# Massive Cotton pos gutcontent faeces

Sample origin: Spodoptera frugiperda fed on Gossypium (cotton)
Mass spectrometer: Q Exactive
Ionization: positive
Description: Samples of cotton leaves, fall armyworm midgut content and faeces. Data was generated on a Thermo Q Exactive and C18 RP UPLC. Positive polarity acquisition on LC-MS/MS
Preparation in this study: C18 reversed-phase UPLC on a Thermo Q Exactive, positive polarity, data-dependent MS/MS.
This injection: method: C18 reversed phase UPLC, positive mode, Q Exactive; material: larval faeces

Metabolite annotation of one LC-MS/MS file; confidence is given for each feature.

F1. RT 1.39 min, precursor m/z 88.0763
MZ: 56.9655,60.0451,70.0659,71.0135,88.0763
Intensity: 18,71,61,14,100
ion: -,C2H6NO+ loss of C2H4,C4H8N+ loss of H2O,-,C4H10NO+ precursor
Annotation: Ion C4H10NO+, likely [M+H]+ of C4H9NO; structure open.
Chance of each structure for C4H9NO [M+H]+: 0.43 N-ethylacetamide, CCNC(C)=O; 0.06 3-methylazetidin-2-ol, CC1CNC1O; 0.06 1-methylazetidin-2-ol, CN1CCC1O; 0.04 2-methylazetidin-2-ol, CC1(O)CCN1; 0.41 something else

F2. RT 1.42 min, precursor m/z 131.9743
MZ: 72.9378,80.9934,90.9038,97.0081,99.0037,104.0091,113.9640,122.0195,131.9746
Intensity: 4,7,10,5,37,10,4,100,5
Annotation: No annotation.

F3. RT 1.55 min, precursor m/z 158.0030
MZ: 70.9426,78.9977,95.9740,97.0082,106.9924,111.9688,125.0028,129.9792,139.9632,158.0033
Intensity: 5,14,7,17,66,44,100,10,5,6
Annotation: No annotation.

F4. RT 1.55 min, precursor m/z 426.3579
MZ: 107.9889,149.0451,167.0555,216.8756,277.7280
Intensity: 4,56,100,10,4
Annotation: No annotation.

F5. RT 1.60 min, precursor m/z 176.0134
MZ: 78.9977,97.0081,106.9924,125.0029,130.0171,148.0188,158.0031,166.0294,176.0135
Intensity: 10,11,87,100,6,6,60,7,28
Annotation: No confident match or formula.

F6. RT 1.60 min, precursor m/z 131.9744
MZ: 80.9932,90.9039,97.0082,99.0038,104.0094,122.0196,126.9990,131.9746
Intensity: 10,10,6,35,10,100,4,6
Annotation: Unassigned.

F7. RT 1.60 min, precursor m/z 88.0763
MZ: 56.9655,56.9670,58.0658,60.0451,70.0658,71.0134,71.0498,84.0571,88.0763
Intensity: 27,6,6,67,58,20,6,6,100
ion: -,-,C3H8N+ loss of CH2O,C2H6NO+ loss of C2H4,C4H8N+ loss of H2O,-,C4H7O+ loss of NH3,-,C4H10NO+ precursor
Annotation: Ion C4H10NO+, likely [M+H]+ of C4H9NO; structure open.
Chance of each structure for C4H9NO [M+H]+: 0.43 N-ethylacetamide, CCNC(C)=O; 0.06 3-methylazetidin-2-ol, CC1CNC1O; 0.06 1-methylazetidin-2-ol, CN1CCC1O; 0.04 2-methylazetidin-2-ol, CC1(O)CCN1; 0.41 something else

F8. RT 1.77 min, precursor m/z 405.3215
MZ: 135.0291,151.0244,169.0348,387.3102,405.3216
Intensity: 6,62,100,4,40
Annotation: Unassigned.

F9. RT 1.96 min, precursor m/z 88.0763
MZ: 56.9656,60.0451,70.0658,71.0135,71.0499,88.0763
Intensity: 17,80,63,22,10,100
ion: -,C2H6NO+ loss of C2H4,C4H8N+ loss of H2O,-,C4H7O+ loss of NH3,C4H10NO+ precursor
Annotation: Ion C4H10NO+, likely [M+H]+ of C4H9NO; structure open.
Chance of each structure for C4H9NO [M+H]+: 0.43 N-ethylacetamide, CCNC(C)=O; 0.06 3-methylazetidin-2-ol, CC1CNC1O; 0.06 1-methylazetidin-2-ol, CN1CCC1O; 0.04 2-methylazetidin-2-ol, CC1(O)CCN1; 0.41 something else

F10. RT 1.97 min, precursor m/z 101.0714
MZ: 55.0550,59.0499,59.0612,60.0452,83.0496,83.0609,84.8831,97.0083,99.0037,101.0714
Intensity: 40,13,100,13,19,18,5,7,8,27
ion: -,C3H7O+ loss of CH2N2,C2H7N2+ loss of C2H2O,C2H6NO+ loss of C2H3N,-,C4H7N2+ loss of H2O,-,-,-,C4H9N2O+ precursor
Annotation: Ion C4H9N2O+, likely [M+H]+ of C4H8N2O; structure open.
Chance of each structure for C4H8N2O [M+H]+: 0.11 N'-ethenylacetohydrazide, C=CNNC(C)=O; 0.89 something else

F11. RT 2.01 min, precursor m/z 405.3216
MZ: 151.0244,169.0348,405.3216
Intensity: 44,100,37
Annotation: No annotation.

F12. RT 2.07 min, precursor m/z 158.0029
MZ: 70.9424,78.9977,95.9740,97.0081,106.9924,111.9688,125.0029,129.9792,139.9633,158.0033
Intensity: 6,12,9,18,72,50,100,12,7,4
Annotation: Not annotated.

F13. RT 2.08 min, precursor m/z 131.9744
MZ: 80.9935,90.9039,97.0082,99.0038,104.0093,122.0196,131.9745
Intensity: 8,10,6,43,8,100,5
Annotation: No annotation.

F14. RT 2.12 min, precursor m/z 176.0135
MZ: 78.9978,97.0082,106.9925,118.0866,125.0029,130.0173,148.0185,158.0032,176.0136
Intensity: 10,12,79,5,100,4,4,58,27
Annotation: No annotation.

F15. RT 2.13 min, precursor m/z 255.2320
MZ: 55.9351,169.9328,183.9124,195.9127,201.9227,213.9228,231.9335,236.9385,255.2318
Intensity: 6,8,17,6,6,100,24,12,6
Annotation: Not annotated.

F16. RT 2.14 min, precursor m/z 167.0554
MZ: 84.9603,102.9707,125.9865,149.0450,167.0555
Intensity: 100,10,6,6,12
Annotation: Unassigned.

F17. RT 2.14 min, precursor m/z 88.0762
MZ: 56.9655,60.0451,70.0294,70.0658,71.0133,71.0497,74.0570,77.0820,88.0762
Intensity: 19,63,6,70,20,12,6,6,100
ion: -,C2H6NO+ loss of C2H4,-,C4H8N+ loss of H2O,-,C4H7O+ loss of NH3,-,-,C4H10NO+ precursor
Annotation: Ion C4H10NO+, likely [M+H]+ of C4H9NO; structure open.
Chance of each structure for C4H9NO [M+H]+: 0.43 N-ethylacetamide, CCNC(C)=O; 0.06 3-methylazetidin-2-ol, CC1CNC1O; 0.06 1-methylazetidin-2-ol, CN1CCC1O; 0.04 2-methylazetidin-2-ol, CC1(O)CCN1; 0.41 something else

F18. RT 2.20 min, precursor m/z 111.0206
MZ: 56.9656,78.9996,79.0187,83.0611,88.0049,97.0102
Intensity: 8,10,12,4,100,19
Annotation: Not annotated.

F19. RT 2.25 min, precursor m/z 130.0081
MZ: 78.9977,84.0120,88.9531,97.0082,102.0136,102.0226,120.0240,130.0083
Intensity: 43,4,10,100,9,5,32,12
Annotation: Unknown.

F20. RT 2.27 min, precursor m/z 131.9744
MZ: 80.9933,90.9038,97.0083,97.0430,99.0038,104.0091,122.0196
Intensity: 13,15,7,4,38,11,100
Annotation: No annotation.

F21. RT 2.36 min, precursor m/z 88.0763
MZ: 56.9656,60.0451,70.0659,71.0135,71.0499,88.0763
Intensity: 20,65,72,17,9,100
ion: -,C2H6NO+ loss of C2H4,C4H8N+ loss of H2O,-,C4H7O+ loss of NH3,C4H10NO+ precursor
Annotation: Ion C4H10NO+, likely [M+H]+ of C4H9NO; structure open.
Chance of each structure for C4H9NO [M+H]+: 0.43 N-ethylacetamide, CCNC(C)=O; 0.06 3-methylazetidin-2-ol, CC1CNC1O; 0.06 1-methylazetidin-2-ol, CN1CCC1O; 0.04 2-methylazetidin-2-ol, CC1(O)CCN1; 0.41 something else

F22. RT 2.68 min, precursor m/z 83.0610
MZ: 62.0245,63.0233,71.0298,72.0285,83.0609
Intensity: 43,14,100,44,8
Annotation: No annotation.

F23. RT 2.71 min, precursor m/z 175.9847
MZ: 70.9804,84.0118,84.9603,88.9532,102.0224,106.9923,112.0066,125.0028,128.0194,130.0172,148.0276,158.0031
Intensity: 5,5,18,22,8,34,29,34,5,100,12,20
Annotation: No annotation.

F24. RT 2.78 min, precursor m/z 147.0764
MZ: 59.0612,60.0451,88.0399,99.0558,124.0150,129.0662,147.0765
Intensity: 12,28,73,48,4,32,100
ion: C2H7N2+ loss of C3H4O3,C2H6NO+ loss of C3H5NO2,C3H6NO2+ loss of C2H5NO,C4H7N2O+ loss of CH4O2,-,C5H9N2O2+ loss of H2O,C5H11N2O3+ precursor
Annotation: Ion C5H11N2O3+, likely [M+H]+ of C5H10N2O3; structure open.

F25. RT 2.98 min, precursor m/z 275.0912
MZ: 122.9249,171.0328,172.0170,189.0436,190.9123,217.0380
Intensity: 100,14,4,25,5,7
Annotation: No annotation.

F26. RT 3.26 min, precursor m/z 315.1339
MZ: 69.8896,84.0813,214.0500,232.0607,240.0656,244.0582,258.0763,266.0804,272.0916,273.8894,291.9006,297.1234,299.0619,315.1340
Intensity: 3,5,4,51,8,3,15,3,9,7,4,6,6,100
ion: -,C5H10N+,C12H8NO3+ loss of C5H11NO,C12H10NO4+ loss of C5H9N,C14H10NO3+ loss of C3H9NO,-,C14H12NO4+ loss of C3H7N,-,C15H14NO4+ loss of C2H5N,-,-,C17H17N2O3+ loss of H2O,-,C17H19N2O4+ precursor
Annotation: Tentative composition C17H19N2O4+.

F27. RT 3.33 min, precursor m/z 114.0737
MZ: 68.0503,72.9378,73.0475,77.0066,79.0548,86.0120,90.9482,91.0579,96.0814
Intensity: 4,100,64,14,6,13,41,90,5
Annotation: Not annotated.

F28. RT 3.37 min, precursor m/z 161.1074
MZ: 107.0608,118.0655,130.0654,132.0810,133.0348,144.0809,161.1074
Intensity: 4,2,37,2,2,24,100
ion: C6H7N2+ loss of C4H6,C8H8N+ loss of C2H5N,C9H8N+ loss of CH5N,C9H10N+ loss of CH3N,-,C10H10N+ loss of NH3,C10H13N2+ precursor
Annotation: The ion is C10H13N2+. May be an in-source fragment.

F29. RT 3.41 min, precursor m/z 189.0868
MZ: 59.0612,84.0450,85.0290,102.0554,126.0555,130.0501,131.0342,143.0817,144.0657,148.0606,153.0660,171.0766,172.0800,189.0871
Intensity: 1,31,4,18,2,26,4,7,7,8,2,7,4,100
ion: C2H7N2+ loss of C5H6O4,C4H6NO+ loss of C3H7NO3,C4H5O2+ loss of C3H8N2O2,C4H8NO2+ loss of C3H5NO2,C6H8NO2+ loss of CH5NO2,C5H8NO3+ loss of C2H5NO,C5H7O4+ loss of C2H6N2,C6H11N2O2+ loss of CH2O2,C6H10NO3+ loss of CH3NO,C5H10NO4+ loss of C2H3N,C7H9N2O2+ loss of 2 H2O,C7H11N2O3+ loss of H2O,-,C7H13N2O4+ precursor
Annotation: Ion C7H13N2O4+, likely [M+H]+ of C7H12N2O4; structure open. Class: Carboxylic acids and derivatives.
Chance of each structure for C7H12N2O4 [M+H]+: 0.44 2-(1-aminoethylideneamino)pentanedioic acid, CC(N)=NC(CCC(=O)O)C(=O)O; 0.06 2-(ethyldiazenyl)pentanedioic acid, CCN=NC(CCC(=O)O)C(=O)O; 0.05 2-(methyliminomethylamino)pentanedioic acid, CN=CNC(CCC(=O)O)C(=O)O; 0.45 something else

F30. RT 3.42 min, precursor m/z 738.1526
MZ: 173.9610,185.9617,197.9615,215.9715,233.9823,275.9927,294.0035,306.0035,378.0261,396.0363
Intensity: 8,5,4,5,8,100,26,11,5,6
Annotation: Unknown.

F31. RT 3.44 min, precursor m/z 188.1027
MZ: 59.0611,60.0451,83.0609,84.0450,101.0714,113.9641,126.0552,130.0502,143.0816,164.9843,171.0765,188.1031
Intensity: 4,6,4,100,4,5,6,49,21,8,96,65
ion: C2H7N2+ loss of C5H7NO3,C2H6NO+ loss of C5H8N2O2,C4H7N2+ loss of C3H7NO3,C4H6NO+ loss of C3H8N2O2,C4H9N2O+ loss of C3H5NO2,-,C6H8NO2+ loss of CH6N2O,C5H8NO3+ loss of C2H6N2,C6H11N2O2+ loss of CH3NO,-,C7H11N2O3+ loss of NH3,C7H14N3O3+ precursor
Annotation: Ion C7H14N3O3+, likely [M+H]+ of C7H13N3O3; structure open. Class: Carboxylic acids and derivatives.
Chance of each structure for C7H13N3O3 [M+H]+: 0.13 CC(=N)NC(=O)CCC(N)C(=O)O (in silico); 0.05 CC(=O)NC(CCC(=N)N)C(=O)O (in silico); 0.05 5-amino-2-(1-aminoethylideneamino)-5-oxopentanoic acid, CC(N)=NC(CCC(N)=O)C(=O)O; 0.77 something else

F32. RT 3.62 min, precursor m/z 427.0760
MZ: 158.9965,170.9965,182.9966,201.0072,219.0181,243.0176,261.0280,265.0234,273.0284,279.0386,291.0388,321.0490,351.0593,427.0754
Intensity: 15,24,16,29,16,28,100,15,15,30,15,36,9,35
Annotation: No confident match or formula.

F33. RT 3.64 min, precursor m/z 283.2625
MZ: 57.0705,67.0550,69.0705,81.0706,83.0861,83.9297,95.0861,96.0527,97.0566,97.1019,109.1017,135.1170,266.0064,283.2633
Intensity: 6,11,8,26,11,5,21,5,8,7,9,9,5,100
ion: C4H9+,C5H7+,C5H9+,C6H9+,C6H11+,-,C7H11+ loss of C11H24O2,-,-,C7H13+ loss of C11H22O2,C8H13+ loss of C10H22O2,C10H15+ loss of C8H20O2,-,C18H35O2+ precursor
Annotation: The ion is C18H35O2+. Class: Fatty Acyls.
